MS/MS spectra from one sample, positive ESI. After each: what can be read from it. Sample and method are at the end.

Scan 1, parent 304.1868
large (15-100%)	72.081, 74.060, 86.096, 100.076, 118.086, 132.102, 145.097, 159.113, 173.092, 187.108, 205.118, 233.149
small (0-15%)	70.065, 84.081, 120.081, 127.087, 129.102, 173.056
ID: Ion formula C13H26N3O5+; adduct and structure open. This ion alone may not settle the call. RT 189 s. Energy setting: 30.
Peaks: 70.065: C4H8N+; 72.081: C4H10N+; 74.060: C3H8NO+; 84.081: C5H10N+; 86.096: C5H12N+; 100.076: C5H10NO+; 118.086: C5H12NO2+; 120.081: C8H10N+; 127.087: C6H11N2O+; 129.102: C6H13N2O+; 132.102: C6H14NO2+; 145.097: C6H13N2O2+; 159.113: C7H15N2O2+; 173.056: C6H9N2O4+; 173.092: C7H13N2O3+; 187.108: C8H15N2O3+; 205.118: C8H17N2O4+; 233.149: C10H21N2O4+

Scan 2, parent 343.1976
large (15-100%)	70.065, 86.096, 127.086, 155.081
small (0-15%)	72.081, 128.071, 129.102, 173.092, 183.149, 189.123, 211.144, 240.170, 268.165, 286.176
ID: C15H27N4O5+; most likely C15H26N4O5 as [M+H]+. No structure assigned. Likely class: Polypeptides. RT 189 s. Energy setting: 30.
Peaks: 70.065: C4H8N+; 86.096: C5H12N+; 127.086: C6H11N2O+; 155.081: C7H11N2O2+; 183.149: C10H19N2O+; 240.170: C12H22N3O2+; 268.165: C13H22N3O3+; 286.176: C13H24N3O4+

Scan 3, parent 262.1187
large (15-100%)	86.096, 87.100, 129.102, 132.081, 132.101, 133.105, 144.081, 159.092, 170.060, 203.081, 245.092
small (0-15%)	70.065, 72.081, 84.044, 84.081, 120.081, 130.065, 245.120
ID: Formula C13H15N3O3, ion [M+H]+. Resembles Trp-gly (C(NC(=O)C(N)Cc1c[nH]c2ccccc12)C(=O)O) but not peak for peak; possibly an isomer. RT 192 s. Energy setting: 30.
Peaks: 130.065: C9H8N+; 132.081: C9H10N+; 144.081: C10H10N+; 159.092: C10H11N2+; 170.060: C11H8NO+; 203.081: C11H11N2O2+; 245.092: C13H13N2O3+

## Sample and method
Organism: Lacticaseibacillus casei
Acquired on: Thermo Orbitrap Exploris 120
Run details: method: positive ion mode, reversed phase; treatment: hydrogen peroxide oxidative stress; material: bacterial cells; medium: MRS; dose: 1.5 mM; genotype: evolved strain; time: 2 hours
Study: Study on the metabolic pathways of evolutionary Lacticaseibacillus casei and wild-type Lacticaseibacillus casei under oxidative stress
